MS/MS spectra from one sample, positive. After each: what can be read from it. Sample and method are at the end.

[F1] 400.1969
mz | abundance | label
365.1592 | 999 | C19H25O7+ (loss of H2O + NH3)
319.1538 | 552 | C18H23O5+ (loss of CH7NO3)
347.1487 | 492 | C19H23O6+ (loss of 2 H2O + NH3)
383.1689 | 408 | 
351.1442 | 407 | C18H23O7+ (loss of CH7NO)
337.1640 | 375 | C18H25O6+ (loss of CH5NO2)
291.1955 | 360 | C18H27O3+
305.1383 | 343 | C17H21O5+ (loss of C2H9NO3)
347.1856 | 327 | 
333.1330 | 308 | C18H21O6+ (loss of CH9NO2)
Annotation: Ion C19H30NO8+, likely [M+NH4]+ of C19H26O8; structure open. (p = 0.95). Eluted at 6.4 min.

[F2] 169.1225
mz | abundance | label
141.1275 | 999 | C9H17O+ (loss of CO)
99.0806 | 234 | C6H11O+ (loss of C4H6O)
81.0701 | 118 | C6H9+ (loss of C4H8O2)
123.1169 | 50 | C9H15+ (loss of CH2O2)
169.1224 | 31 | C10H17O2+ (precursor)
109.1013 | 29 | C8H13+ (loss of C2H4O2)
95.0856 | 24 | C7H11+ (loss of C3H6O2)
Annotation: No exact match. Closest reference: Safranal, CC1=C(C=O)C(C)(C)CC=C1 ([M+H]+ 151.1117), shifted by +18.0106 (+H2O). That gives C10H17O2+. Probably water added: a hydrated form, or a less dehydrated ion of the same compound; the site is not known. The scaffold is a hypothesis. Eluted at 6.6 min.

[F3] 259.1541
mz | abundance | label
125.0962 | 999 | C8H13O+
97.1013 | 691 | C7H13+
189.1123 | 417 | C9H17O4+ (loss of C4H6O)
259.1540 | 402 | C13H23O5+ (precursor)
203.1278 | 380 | C10H19O4+ (loss of C3H4O)
107.0856 | 264 | C8H11+
135.0805 | 191 | C9H11O+
83.0857 | 164 | C6H11+
153.0911 | 155 | C9H13O2+
171.1020 | 115 | C9H15O3+ (loss of C4H8O2)
Annotation: Ion formula C13H23O5+; adduct and structure open. Possibly formed in the source. (p = 1.00). Eluted at 6.4 min.

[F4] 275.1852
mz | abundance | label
129.0547 | 999 | C6H9O3+
111.0441 | 398 | C6H7O2+
197.1536 | 258 | C12H21O2+ (loss of C2H6O3)
113.0961 | 246 | C7H13O+
81.0701 | 195 | C6H9+
95.0856 | 140 | C7H11+
99.0805 | 135 | C6H11O+
221.1537 | 120 | C14H21O2+ (loss of 3 H2O)
85.1013 | 116 | C6H13+
109.0649 | 105 | C7H9O+
Annotation: Ion C14H27O5+, likely [M+H]+ of C14H26O5; structure open. (p = 0.95). Eluted at 6.3 min.

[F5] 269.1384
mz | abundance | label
269.1382 | 999 | C14H21O5+ (precursor)
251.1279 | 631 | C14H19O4+ (loss of H2O)
167.0705 | 307 | C9H11O3+
223.1329 | 266 | C13H19O3+ (loss of CH2O2)
205.1225 | 153 | C13H17O2+ (loss of CH2O2 + H2O)
127.0754 | 105 | C7H11O2+
197.0808 | 99 | C10H13O4+ (loss of C4H8O)
233.1174 | 97 | C14H17O3+ (loss of 2 H2O)
149.0599 | 89 | C9H9O2+
151.0393 | 79 | C8H7O3+
Annotation: Ion C14H21O5+, likely [M+H]+ of C14H20O5; structure open. (p = 0.86). Eluted at 6.6 min.

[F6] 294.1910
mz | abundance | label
115.0391 | 999 | C5H7O3+
259.1542 | 451 | C13H23O5+ (loss of H2O + NH3)
203.1279 | 344 | C10H19O4+ (loss of C3H9NO2)
125.0962 | 299 | C8H13O+
97.1013 | 162 | C7H13+
189.1123 | 123 | C9H17O4+
133.0496 | 115 | C5H9O4+
227.1280 | 114 | C12H19O4+ (loss of CH9NO2)
135.0806 | 84 | C9H11O+
107.0856 | 77 | C8H11+
Annotation: Ion C13H28NO6+, likely [M+NH4]+ of C13H24O6; structure open. (p = 0.91). Eluted at 6.4 min.
Chance of each structure for C13H24O6 [M+NH4]+: 9% 9-O-(2,3-dihydroxypropyl) 1-O-methyl nonanedioate, COC(=O)CCCCCCCC(=O)OCC(O)CO (in silico); 3% COC(=O)CCCCCCCC(=O)OC(CO)CO (in silico); 88% something else

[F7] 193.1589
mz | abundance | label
193.1589 | 999 | C13H21O+ (precursor)
79.0545 | 123 | C6H7+
123.0805 | 103 | C8H11O+ (loss of C5H10)
133.1012 | 93 | C10H13+ (loss of C3H8O)
119.0856 | 91 | C9H11+ (loss of C4H10O)
105.0700 | 86 | C8H9+ (loss of C5H12O)
147.1169 | 75 | C11H15+ (loss of C2H6O)
91.0543 | 73 | C7H7+
105.0370 | 71 | 
175.1486 | 67 | C13H19+ (loss of H2O)
Annotation: Ion formula C13H21O+; adduct and structure open. (p = 1.00). Eluted at 6.5 min.

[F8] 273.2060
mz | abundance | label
81.0701 | 999 | C6H9+
179.1432 | 757 | C12H19O+ (loss of C3H10O3)
113.0961 | 610 | C7H13O+
237.1851 | 581 | C15H25O2+ (loss of 2 H2O)
219.1746 | 579 | C15H23O+ (loss of 3 H2O)
99.0805 | 548 | C6H11O+
95.0856 | 505 | C7H11+
123.0805 | 432 | C8H11O+
85.1013 | 432 | C6H13+
109.0649 | 379 | C7H9O+
Annotation: Ion C15H29O4+, likely [M+H]+ of C15H28O4; structure open. (p = 0.83). Eluted at 6.6 min.

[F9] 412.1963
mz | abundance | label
377.1587 | 999 | C20H25O7+ (loss of H2O + NH3)
395.1703 | 693 | C20H27O8+ (loss of NH3)
331.1538 | 535 | C19H23O5+ (loss of CH7NO3)
359.1488 | 511 | C20H23O6+ (loss of 2 H2O + NH3)
349.1648 | 504 | C19H25O6+ (loss of CH5NO2)
412.1999 | 389 | C20H30NO8+ (precursor)
313.1431 | 329 | C19H21O4+ (loss of CH9NO4)
317.1385 | 302 | C18H21O5+ (loss of C2H9NO3)
363.1436 | 301 | C19H23O7+ (loss of CH7NO)
359.1871 | 272 | 
Annotation: Ion C20H30NO8+, likely [M+NH4]+ of C20H26O8; structure open. (p = 0.98). Eluted at 6.3 min.

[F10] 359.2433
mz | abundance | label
291.1955 | 999 | C18H27O3+ (loss of CH8O3)
123.0805 | 355 | C8H11O+
109.0649 | 314 | C7H9O+
273.1855 | 288 | C18H25O2+ (loss of CH10O4)
305.2108 | 193 | C19H29O3+ (loss of 3 H2O)
107.0856 | 147 | C8H11+
95.0856 | 144 | C7H11+
149.0962 | 143 | C10H13O+
81.0702 | 139 | C6H9+
219.1381 | 130 | 
Annotation: Ion C19H35O6+, likely [M+H]+ of C19H34O6; structure open. (p = 0.94). Eluted at 6.6 min.

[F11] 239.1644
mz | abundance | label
221.1538 | 999 | C14H21O2+ (loss of H2O)
193.1588 | 931 | C13H21O+ (loss of CH2O2)
239.1643 | 605 | C14H23O3+ (precursor)
97.0648 | 237 | C6H9O+
113.0597 | 193 | C6H9O2+
125.0598 | 190 | C7H9O2+
109.1013 | 184 | C8H13+
119.0856 | 175 | C9H11+
161.1326 | 159 | C12H17+ (loss of C2H6O3)
95.0855 | 147 | C7H11+
Annotation: Ion formula C14H23O3+; adduct and structure open. (p = 1.00). Eluted at 6.5 min.

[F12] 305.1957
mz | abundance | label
251.1642 | 999 | C15H23O3+ (loss of 3 H2O)
191.1431 | 782 | C13H19O+
189.1123 | 723 | C9H17O4+
125.0962 | 666 | C8H13O+
287.1857 | 588 | C15H27O5+ (loss of H2O)
269.1749 | 579 | C15H25O4+ (loss of 2 H2O)
97.1012 | 463 | C7H13+
99.0805 | 321 | C6H11O+
219.1382 | 312 | C14H19O2+ (loss of CH10O4)
81.0701 | 238 | C6H9+
Annotation: Ion C15H29O6+, likely [M+H]+ of C15H28O6; structure open. (p = 0.92). Eluted at 6.4 min.

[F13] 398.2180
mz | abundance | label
117.0547 | 999 | C5H9O3+
115.0755 | 643 | C6H11O2+
363.1835 | 159 | 
161.0813 | 132 | C7H13O4+
363.1454 | 109 | 
260.2007 | 104 | C17H26NO+
127.0754 | 99 | C7H11O2+
345.1727 | 98 | 
380.2592 | 97 | 
381.1565 | 82 | 
Annotation: Ion C20H32NO7+, likely [M+NH4]+ of C20H28O7; structure open. (p = 0.95). Eluted at 6.4 min.

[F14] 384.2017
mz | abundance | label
349.1648 | 999 | C19H25O6+ (loss of H2O + NH3)
367.1754 | 607 | C19H27O7+ (loss of NH3)
303.1588 | 560 | C18H23O4+ (loss of CH7NO3)
331.1540 | 460 | C19H23O5+ (loss of 2 H2O + NH3)
321.1697 | 451 | C18H25O5+ (loss of CH5NO2)
335.1492 | 322 | C18H23O6+ (loss of CH7NO)
289.1435 | 316 | C17H21O4+ (loss of C2H9NO3)
307.1539 | 269 | C17H23O5+ (loss of C2H7NO2)
285.1484 | 257 | C18H21O3+ (loss of CH9NO4)
271.1331 | 244 | C17H19O3+
Annotation: Ion C19H30NO7+, likely [M+NH4]+ of C19H26O7; structure open. (p = 0.97). Eluted at 6.5 min.

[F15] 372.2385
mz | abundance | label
372.2390 | 999 | C19H34NO6+ (precursor)
133.1013 | 747 | C10H13+
85.0286 | 691 | C4H5O2+
215.1279 | 393 | C11H19O4+
151.1119 | 361 | C10H15O+
179.1067 | 262 | C11H15O2+
161.0963 | 250 | C11H13O+
337.1644 | 194 | 
355.1748 | 122 | 
319.1534 | 121 | 
Annotation: [M+H]+ of CAR 12:2;O2, C19H33NO6 (rule-based lipid annotation). The places of the oxygens and of any double bond are not determined. Eluted at 6.3 min.

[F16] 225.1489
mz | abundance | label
109.0649 | 999 | C7H9O+
165.1277 | 552 | C11H17O+ (loss of C2H4O2)
207.1383 | 263 | C13H19O2+ (loss of H2O)
225.1476 | 258 | C13H21O3+ (precursor)
165.0913 | 233 | C10H13O2+ (loss of C3H8O)
97.0649 | 160 | C6H9O+
149.0963 | 155 | C10H13O+ (loss of C3H8O2)
119.0856 | 143 | C9H11+
151.0757 | 139 | C9H11O2+ (loss of C4H10O)
111.0806 | 131 | C7H11O+
Annotation: Ion C13H21O3+, likely [M+H]+ of C13H20O3; structure open. (p = 0.80). Eluted at 6.4 min.

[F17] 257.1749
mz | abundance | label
193.1585 | 999 | C13H21O+ (loss of CH2O2 + H2O)
221.1535 | 712 | C14H21O2+ (loss of 2 H2O)
239.1640 | 291 | C14H23O3+ (loss of H2O)
97.0647 | 274 | C6H9O+
113.0959 | 224 | C7H13O+
113.0596 | 195 | C6H9O2+
85.1012 | 157 | C6H13+
125.0596 | 139 | C7H9O2+
95.0854 | 129 | C7H11+
161.1324 | 123 | C12H17+ (loss of C2H8O4)
Annotation: Ion formula C14H25O4+; adduct and structure open. (p = 1.00). Eluted at 6.5 min.

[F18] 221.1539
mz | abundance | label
193.1588 | 999 | C13H21O+ (loss of CO)
221.1538 | 338 | C14H21O2+ (precursor)
161.1326 | 111 | C12H17+ (loss of C2H4O2)
123.0805 | 86 | C8H11O+ (loss of C6H10O)
119.0856 | 66 | C9H11+
105.0700 | 55 | C8H9+
95.0856 | 52 | C7H11+
203.1433 | 47 | C14H19O+ (loss of H2O)
133.1012 | 46 | C10H13+ (loss of C4H8O2)
175.1483 | 44 | C13H19+ (loss of CH2O2)
Annotation: Ion formula C14H21O2+; adduct and structure open. (p = 1.00). Eluted at 6.5 min.

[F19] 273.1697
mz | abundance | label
229.1437 | 999 | C12H21O4+ (loss of C2H4O)
273.1696 | 901 | C14H25O5+ (precursor)
121.1013 | 232 | C9H13+
127.0391 | 216 | C6H7O3+
93.0700 | 160 | C7H9+
81.0337 | 155 | C5H5O+
139.1119 | 154 | C9H15O+
81.0701 | 133 | C6H9+
95.0856 | 101 | C7H11+
211.1329 | 99 | C12H19O3+ (loss of C2H6O2)
Annotation: Ion formula C14H25O5+; adduct and structure open. This ion alone may not settle the call. (p = 0.96). Eluted at 6.4 min.

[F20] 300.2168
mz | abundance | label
85.0286 | 999 | C4H5O2+
241.1438 | 520 | C13H21O4+ (loss of C3H9N)
283.1538 | 323 | 
265.1436 | 257 | 
139.1120 | 249 | C9H15O+
89.0599 | 214 | 
133.0859 | 148 | 
223.1328 | 143 | C13H19O3+ (loss of C3H11NO)
157.1226 | 130 | C9H17O2+
247.1335 | 106 | 
Annotation: [M+H]+ of CAR 9:1, C16H29NO4 (rule-based lipid annotation). The chain is known only by its carbons and double bonds. Eluted at 6.6 min.

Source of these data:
Source given for the study: environmental samples
MS platform: Q Exactive
Preparation in this study: Water samples extracted by solid-phase extraction (PPL), analyzed by LC-MS/MS on a Q Exactive, positive-mode data-dependent acquisition.
This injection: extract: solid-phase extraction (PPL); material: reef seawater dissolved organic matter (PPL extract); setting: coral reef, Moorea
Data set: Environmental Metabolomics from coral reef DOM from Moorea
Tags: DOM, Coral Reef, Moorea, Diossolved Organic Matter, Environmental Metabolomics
